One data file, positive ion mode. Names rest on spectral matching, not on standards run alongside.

{"title": 1, "z": "1+", "pepmass": 355.1023, "peaks": [[117.033, 4, "C8H5O+"], [135.044, 15, "C8H7O2+"], [145.028, 14, "C9H5O2+"], [163.039, 100, "C9H7O3+ (C7H12O6 lost)"], [164.042, 8]]}
ID: Putatively Chlorogenic Acid (C16H18O9, [M+H]+): O=C(C=Cc1ccc(O)c(O)c1)OC1CC(O)(C(=O)O)CC(O)C1O Alternative with the same formula: Cryptochlorogenic acid (O=C(C=Cc1ccc(O)c(O)c1)OC1C(O)CC(O)(C(=O)O)CC1O). Class: Organic oxygen compounds > Organooxygen compounds. Retention time: 2.1 min.

{"title": 2, "z": "1+", "pepmass": 591.1684, "peaks": [[145.025, 4], [163.037, 3], [185.041, 29, "C6H10NaO5+"], [307.078, 100, "C13H16NaO7+"], [308.082, 13], [309.081, 2]]}
ID: The ion is C26H32NaO14+. Estimated probability 0.96. Retention time: 2.1 min.

{"title": 3, "z": "1+", "pepmass": 421.2116, "peaks": [[86.096, 23, "C5H12N+"], [131.001, 26], [149.011, 34], [150.058, 45, "C5H12NO2S+"], [159.076, 31, "C6H11N2O3+"], [163.039, 100, "C9H7O3+"], [187.144, 38, "C9H19N2O2+"], [207.080, 33], [273.030, 18], [308.131, 17, "C16H22NO3S+ (CH11N3O3 lost)"]]}
ID: C17H33N4O6S+; most likely C17H32N4O6S as [M+H]+. No structure assigned. Likely class: Polypeptides. Estimated probability 0.98. Retention time: 2.2 min.
Structure candidates for C17H32N4O6S [M+H]+, most likely first: CSCCC(NC(=O)CNC(=O)C(NC(=O)C(N)CC(C)C)C(C)O)C(=O)O (in silico): 6%; CCC(C)C(N)C(=O)NC(C(=O)NCC(=O)NC(CCSC)C(=O)O)C(C)O (in silico): 4%; other: 90%

{"title": 4, "z": "1+", "pepmass": 457.2658, "peaks": [[70.066, 8, "C4H8N+"], [86.097, 5, "C5H12N+"], [148.059, 4, "C5H10NO4+"], [163.039, 10, "C9H7O3+"], [185.165, 12, "C10H21N2O+"], [213.163, 4, "C16H21+"], [227.103, 3], [245.113, 100, "C10H17N2O5+"], [246.117, 13], [311.081, 3]]}
ID: C21H37N4O7+; most likely C21H36N4O7 as [M+H]+. No structure assigned. Likely class: Polypeptides. Estimated probability 0.99. Retention time: 2.2 min.

{"title": 5, "z": "1+", "pepmass": 231.1123, "peaks": [[130.065, 14, "C9H8N+ indolylmethyl (quinolinium)"], [143.072, 44, "C10H9N+•"], [144.079, 11], [146.060, 10, "C9H8NO+ (C4H7NO lost)"], [154.065, 13, "C11H8N+ (C2H7NO2 lost)"], [156.080, 8, "C11H10N+ (C2H5NO2 lost)"], [157.088, 13, "C11H11N+•"], [158.096, 100, "C11H12N+ (C2H3NO2 lost)"], [159.099, 8], [168.080, 31, "C12H10N+ (CH5NO2 lost)"]]}
ID: Level 2: Tetrahydroharman-3-carboxylic acid | C13H14N2O2 | [M+H]+ | CC1NC(C(=O)O)Cc2c1[nH]c1ccccc21. Retention time: 2.4 min.

{"title": 6, "z": "1+", "pepmass": 147.0435, "peaks": [[65.040, 12], [75.024, 3], [91.054, 100, "C7H7+ (C2O2 lost)"], [92.057, 6], [119.049, 23, "C8H7O+ (CO lost)"], [121.040, 4], [147.045, 3, "C9H7O2+ precursor"]]}
ID: The ion is C9H7O2+. Estimated probability 1.00. Retention time: 2.5 min.

{"title": 7, "z": "1+", "pepmass": 375.1261, "peaks": [[131.001, 2], [149.012, 4], [177.050, 6], [199.023, 4, "C8H7O6+ (C6H17NaO4 lost)"], [199.093, 20, "C8H16NaO4+ (C6H8O6 lost)"], [219.018, 3], [241.104, 6, "C10H18NaO5+ (C4H6O5 lost)"], [303.077, 4], [329.124, 3], [375.126, 100, "C14H24NaO10+ precursor"]]}
ID: C14H24NaO10+; most likely C14H24O10 as [M+Na]+. No structure assigned. Estimated probability 0.95. Retention time: 2.5 min.

{"title": 8, "z": "1+", "pepmass": 147.0438, "peaks": [[65.040, 12], [91.054, 100, "C7H7+ (C2O2 lost)"], [92.058, 5], [101.039, 2], [119.049, 30, "C8H7O+ (CO lost)"], [120.053, 2], [121.039, 4], [129.045, 6], [147.044, 7, "C9H7O2+ precursor"]]}
ID: The ion is C9H7O2+. Estimated probability 1.00. Retention time: 2.7 min.

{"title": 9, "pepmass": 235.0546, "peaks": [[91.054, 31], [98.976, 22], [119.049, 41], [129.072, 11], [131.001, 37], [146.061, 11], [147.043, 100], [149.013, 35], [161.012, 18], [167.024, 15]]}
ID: Unassigned. Retention time: 2.7 min.

{"title": 10, "z": "1+", "pepmass": 330.1733, "peaks": [[107.085, 14, "C8H11+"], [121.101, 47, "C9H13+"], [125.096, 29, "C8H13O+"], [135.080, 21, "C9H11O+ (C7H17NO3S lost)"], [149.095, 21, "C10H13O+ (C6H15NO3S lost)"], [167.106, 53, "C10H15O2+ (C6H13NO2S lost)"], [173.132, 47, "C13H17+ (C3H11NO4S lost)"], [191.142, 100, "C13H19O+ (C3H9NO3S lost)"], [209.153, 29, "C13H21O2+ (C3H7NO2S lost)"], [241.126, 65, "C13H21O2S+ (C3H7NO2 lost)"]]}
ID: The ion is C16H28NO4S+. Estimated probability 1.00. Retention time: 2.8 min.

{"title": 11, "z": "1+", "pepmass": 369.1181, "peaks": [[85.028, 10, "C4H5O2+"], [91.054, 100, "C7H7+"], [101.023, 7, "C4H5O3+"], [103.039, 6, "C4H7O3+"], [113.023, 21, "C5H5O3+"], [131.033, 10, "C5H7O4+"], [141.019, 29, "C6H5O4+"], [159.028, 6, "C6H7O5+"], [177.053, 6], [193.086, 23, "C11H13O3+ (C6H8O6 lost)"]]}
ID: The ion is C17H21O9+. Likely class: Organooxygen compounds. Estimated probability 0.98. Retention time: 2.9 min.

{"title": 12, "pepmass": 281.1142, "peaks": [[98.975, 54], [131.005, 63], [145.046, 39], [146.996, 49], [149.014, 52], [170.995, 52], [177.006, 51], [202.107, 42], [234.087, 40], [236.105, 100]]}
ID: No annotation. Retention time: 3.1 min.

{"title": 13, "z": "1+", "pepmass": 245.0916, "peaks": [[130.063, 20], [131.002, 6], [132.080, 62, "C9H10N+ (C4H3NO3 lost)"], [142.062, 12], [157.076, 12, "C10H9N2+ (C3H4O3 lost)"], [158.083, 7], [159.091, 100, "C10H11N2+ (C3H2O3 lost)"], [167.022, 7], [167.059, 11], [185.071, 29, "C11H9N2O+ (C2H4O2 lost)"]]}
ID: The ion is C13H13N2O3+. Likely class: Indoles and derivatives. Estimated probability 0.99. Retention time: 3.1 min.
Structure candidates for C13H12N2O3 [M+H]+, most likely first: O=C(O)CC(=O)NC=Cc1c[nH]c2ccccc12 (in silico): 5%; 4-(1H-indol-3-yl)-2-oxopyrrolidine-3-carboxylic acid, O=C(O)C1C(=O)NCC1c1c[nH]c2ccccc12: 5%; other: 90%

{"title": 14, "z": "1+", "pepmass": 503.2492, "peaks": [[133.101, 100, "C10H13+"], [134.104, 15], [135.080, 20, "C9H11O+"], [137.096, 70, "C9H13O+"], [149.131, 25, "C11H17+"], [151.111, 13, "C10H15O+"], [173.133, 11, "C13H17+"], [191.143, 93, "C13H19O+"], [192.145, 13], [209.153, 55, "C13H21O2+"]]}
ID: The ion is C24H39O11+. Likely class: Fatty Acyls. Estimated probability 1.00. Retention time: 3.4 min.

{"title": 15, "z": "1+", "pepmass": 233.1167, "peaks": [[105.070, 42, "C8H9+ (C6H8O3 lost)"], [117.070, 24, "C9H9+ (C5H8O3 lost)"], [130.078, 21, "C10H10+•"], [131.084, 30], [145.101, 100, "C11H13+ (C3H4O3 lost)"], [158.072, 25, "C11H10O+•"], [159.116, 27, "C12H15+ (C2H2O3 lost)"], [163.112, 59, "C11H15O+ (C3H2O2 lost)"], [173.095, 76, "C12H13O+ (C2H4O2 lost)"], [187.111, 21, "C13H15O+ (CH2O2 lost)"]]}
ID: C14H17O3+; most likely C14H16O3 as [M+H]+. No structure assigned. Estimated probability 0.78. Retention time: 3.6 min.

{"title": 16, "z": "1+", "pepmass": 251.1273, "peaks": [[93.069, 10, "C7H9+ (C7H10O4 lost)"], [105.070, 18, "C8H9+ (C6H10O4 lost)"], [107.049, 12, "C7H7O+ (C7H12O3 lost)"], [121.064, 11, "C8H9O+ (C6H10O3 lost)"], [145.101, 41, "C11H13+ (C3H6O4 lost)"], [148.086, 13], [159.117, 15, "C12H15+ (C2H4O4 lost)"], [163.111, 100, "C11H15O+ (C3H4O3 lost)"], [173.095, 10, "C12H13O+ (C2H6O3 lost)"], [187.110, 11, "C13H15O+ (CH2O2 + H2O lost)"]]}
ID: C14H19O4+; most likely C14H18O4 as [M+H]+. No structure assigned. Estimated probability 0.74. Retention time: 3.6 min.

{"title": 17, "z": "1+", "pepmass": 269.1381, "peaks": [[93.069, 11, "C7H9+ (C7H12O5 lost)"], [105.069, 19, "C8H9+ (C6H12O5 lost)"], [107.049, 15, "C7H7O+ (C7H14O4 lost)"], [107.085, 18, "C8H11+ (C6H10O5 lost)"], [131.001, 16], [145.101, 55, "C11H13+ (C3H8O5 lost)"], [149.012, 18], [163.111, 100, "C11H15O+ (C3H6O4 lost)"], [167.022, 14], [187.111, 13, "C13H15O+ (CH6O4 lost)"]]}
ID: C14H21O5+; most likely C14H20O5 as [M+H]+. No structure assigned. Estimated probability 0.96. Retention time: 3.6 min.

{"title": 18, "z": "1+", "pepmass": 455.1887, "peaks": [[145.051, 5], [161.096, 6, "C11H13O+"], [203.051, 32, "C6H12NaO6+"], [275.078, 7], [291.121, 43, "C14H20NaO5+ (C6H12O5 lost)"], [292.126, 8], [293.135, 60, "C14H22NaO5+ (C6H10O5 lost)"], [294.140, 11], [453.176, 58], [455.189, 100, "C20H32NaO10+ precursor"]]}
ID: C20H32NaO10+; most likely C20H32O10 as [M+Na]+. No structure assigned. Estimated probability 0.94. Retention time: 3.8 min.

{"title": 19, "z": "1+", "pepmass": 453.1726, "peaks": [[203.052, 33, "C6H12NaO6+"], [229.119, 6, "C13H18NaO2+"], [276.106, 6], [281.107, 7], [291.120, 63, "C14H20NaO5+ (C6H10O5 lost)"], [292.122, 12], [293.172, 6, "C15H26NaO4+ (C5H4O6 lost)"], [325.095, 6], [409.182, 14, "C19H30NaO8+ (CO2 lost)"], [453.172, 100, "C20H30NaO10+ precursor"]]}
ID: C20H30NaO10+; most likely C20H30O10 as [M+Na]+. No structure assigned. Estimated probability 0.95. Retention time: 3.8 min.

{"title": 20, "z": "1+", "pepmass": 311.0805, "peaks": [[92.050, 24, "C6H6N+"], [108.044, 40, "C6H6NO+"], [154.061, 12, "C6H8N3O2+ (C6H7NO2S lost)"], [155.068, 8], [156.011, 39, "C6H6NO2S+ (C6H9N3O2 lost)"], [156.076, 100, "C6H10N3O2+ (C6H5NO2S lost)"], [173.058, 8], [218.022, 8, "C6H8N3O4S+ (C6H7N lost)"], [245.103, 11, "C12H13N4O2+ (H2O2S lost)"], [311.081, 16, "C12H15N4O4S+ precursor"]]}
ID: The ion is C12H15N4O4S+. Likely class: Benzene and substituted derivatives. Estimated probability 1.00. Retention time: 3.9 min.

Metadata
Source given for the study: food metagenome
Mass spectrometer: maXis
Study design: Global FoodOmics survey of thousands of food and beverage samples, ethanol-extracted and profiled by untargeted LC-MS/MS. It includes a cider fermentation time series of apple juice and skin sampled over fermentation days across orchards and apple varieties.
Method: C18 reverse phase, positive ESI, maXis Impact HD
Strain: apple variety Ribston Pippen
Extract: methanol
Latitude and longitude as deposited: 33.07 N, 116.59 W
Material: supernatant from fermenting juice
Time: day 21 of fermentation
Data set: GFOP - Food - Plate1-26;28
MassIVE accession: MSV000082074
